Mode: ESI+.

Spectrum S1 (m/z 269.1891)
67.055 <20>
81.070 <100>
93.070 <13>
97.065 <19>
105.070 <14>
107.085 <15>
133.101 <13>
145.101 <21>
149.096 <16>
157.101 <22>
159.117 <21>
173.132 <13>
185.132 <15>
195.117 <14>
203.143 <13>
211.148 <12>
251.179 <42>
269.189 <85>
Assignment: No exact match. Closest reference: Dehydroepiandrosterone, CC12CCC3C(CC=C4CC(O)CCC43C)C1CCC2=O ([M+H-H2O]+ 271.2056), shifted by -2.0157 (-H2). Ion formula C19H25O+. The link is tentative. Retention 3.7 min.
Assigned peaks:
  67.055 = C5H7+
  81.070 = C6H9+
  93.070 = C7H9+
  97.065 = C6H9O+
  105.070 = C8H9+
  107.085 = C8H11+
  133.101 = C10H13+
  145.101 = C11H13+
  157.101 = C12H13+
  159.117 = C12H15+
  173.132 = C13H17+ (loss of C6H8O)
  185.132 = C14H17+ (loss of C5H8O)
  195.117 = C15H15+ (loss of C4H10O)
  211.148 = C16H19+ (loss of C3H6O)
  251.179 = C19H23+ (loss of H2O)
  269.189 = C19H25O+ (precursor)

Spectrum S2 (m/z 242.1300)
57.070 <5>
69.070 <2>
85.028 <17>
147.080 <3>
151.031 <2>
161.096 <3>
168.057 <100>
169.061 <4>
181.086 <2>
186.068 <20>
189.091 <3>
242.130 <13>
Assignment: [M+H]+ of C13H20ClNO: threo-Dihydrobupropion, CC(NC(C)(C)C)C(O)c1cccc(Cl)c1. Likely class: Benzene and substituted derivatives. Retention 3.7 min.
Possible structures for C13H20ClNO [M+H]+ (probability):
  91% threo-Dihydrobupropion, CC(NC(C)(C)C)C(O)c1cccc(Cl)c1
  9% something else
Assigned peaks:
  57.070 = C4H9+
  168.057 = C9H11ClN+ (loss of C4H10O)
  186.068 = C9H13ClNO+ (loss of C4H8)
  242.130 = C13H21ClNO+ (precursor)

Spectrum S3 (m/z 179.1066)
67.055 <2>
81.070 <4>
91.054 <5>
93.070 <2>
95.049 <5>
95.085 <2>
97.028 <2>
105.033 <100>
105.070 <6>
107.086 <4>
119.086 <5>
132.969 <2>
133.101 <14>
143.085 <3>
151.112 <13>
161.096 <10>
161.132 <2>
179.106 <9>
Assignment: Composition C11H15O2+; not identified further. Retention 3.8 min.
Assigned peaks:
  81.070 = C6H9+ (loss of C5H6O2)
  91.054 = C7H7+ (loss of C4H8O2)
  95.049 = C6H7O+ (loss of C5H8O)
  105.033 = C7H5O+ (loss of C4H10O)
  105.070 = C8H9+ (loss of C3H6O2)
  119.086 = C9H11+ (loss of C2H4O2)
  133.101 = C10H13+ (loss of CH2O2)
  151.112 = C10H15O+ (loss of CO)
  161.096 = C11H13O+ (loss of H2O)
  179.106 = C11H15O2+ (precursor)

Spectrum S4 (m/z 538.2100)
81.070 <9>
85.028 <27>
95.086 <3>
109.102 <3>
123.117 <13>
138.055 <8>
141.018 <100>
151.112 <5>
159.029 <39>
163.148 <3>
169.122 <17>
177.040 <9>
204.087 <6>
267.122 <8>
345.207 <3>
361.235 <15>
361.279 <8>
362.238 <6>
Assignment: C22H36NO14+; most likely C22H32O14 as [M+NH4]+. No structure assigned. Retention 3.8 min.
Assigned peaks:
  81.070 = C6H9+
  85.028 = C4H5O2+
  123.117 = C9H15+
  141.018 = C6H5O4+
  151.112 = C10H15O+
  159.029 = C6H7O5+
  169.122 = C10H17O2+
  177.040 = C6H9O6+
  204.087 = C8H14NO5+
  267.122 = C14H19O5+

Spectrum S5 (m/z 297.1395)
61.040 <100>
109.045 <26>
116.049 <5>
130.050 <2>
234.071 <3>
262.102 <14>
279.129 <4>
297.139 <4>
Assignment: Ion C18H18FN2O+; neutral C18H17FN2O, RDBE 11; structure open. Retention 3.8 min.
Assigned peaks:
  109.045 = C7H6F+
  116.049 = C8H6N+
  262.102 = C18H13FN+ (loss of H2O + NH3)
  279.129 = C18H16FN2+ (loss of H2O)
  297.139 = C18H18FN2O+ (precursor)

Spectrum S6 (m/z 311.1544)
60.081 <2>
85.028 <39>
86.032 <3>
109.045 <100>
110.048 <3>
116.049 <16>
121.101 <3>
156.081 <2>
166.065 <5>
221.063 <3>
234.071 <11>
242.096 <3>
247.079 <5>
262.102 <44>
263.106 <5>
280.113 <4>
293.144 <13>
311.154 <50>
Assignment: [M+H]+ of C19H19FN2O: N-desmethyl-citalopram, CNCCCC1(c2ccc(F)cc2)OCc2cc(C#N)ccc21. Likely class: Benzene and substituted derivatives. Retention 3.8 min.
Possible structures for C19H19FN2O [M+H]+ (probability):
  94% N-desmethyl-citalopram, CNCCCC1(c2ccc(F)cc2)OCc2cc(C#N)ccc21
  6% something else
Assigned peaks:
  109.045 = C7H6F+ fluorobenzyl
  116.049 = C8H6N+
  166.065 = C12H8N+
  234.071 = C16H9FN+ (loss of C3H11NO)
  262.102 = C18H13FN+ (loss of CH7NO)
  293.144 = C19H18FN2+ (loss of H2O)
  311.154 = C19H20FN2O+ (precursor)

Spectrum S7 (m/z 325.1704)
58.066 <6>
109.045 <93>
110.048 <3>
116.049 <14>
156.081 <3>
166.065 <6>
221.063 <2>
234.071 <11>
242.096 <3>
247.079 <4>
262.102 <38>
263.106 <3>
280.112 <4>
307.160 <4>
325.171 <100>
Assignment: Putatively Citalopram (C20H21FN2O, [M+H]+): CN(C)CCCC1(c2ccc(F)cc2)OCc2cc(C#N)ccc21. Retention 3.9 min.
Assigned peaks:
  58.066 = C3H8N+ dimethyliminium
  109.045 = C7H6F+ fluorobenzyl
  116.049 = C8H6N+
  156.081 = C11H10N+
  166.065 = C12H8N+
  262.102 = C18H13FN+ (loss of C2H9NO)
  280.112 = C18H15FNO+ (loss of C2H7N)
  307.160 = C20H20FN2+ (loss of H2O)
  325.171 = C20H22FN2O+ (precursor)

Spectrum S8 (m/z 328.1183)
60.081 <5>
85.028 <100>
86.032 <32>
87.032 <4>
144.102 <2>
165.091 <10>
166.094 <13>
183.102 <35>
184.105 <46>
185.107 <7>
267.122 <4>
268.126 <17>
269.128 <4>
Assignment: C13H23NNaO5S+; most likely C13H23NO5S as [M+Na]+. No structure assigned. Likely class: Carboxylic acids and derivatives. This ion alone may not settle the call. Retention 3.9 min.
Assigned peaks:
  60.081 = C3H10N+
  85.028 = C4H5O2+
  165.091 = C10H13O2+
  183.102 = C10H15O3+

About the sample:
Species: Homo sapiens
Acquired on: Q Exactive
Preparation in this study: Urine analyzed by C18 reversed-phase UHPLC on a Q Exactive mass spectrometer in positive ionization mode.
Material: urine
Method: C18 RP-UHPLC positive mode, Q Exactive
Clinical group: healthy
Data set: SEED Grants - - Urine
Accession: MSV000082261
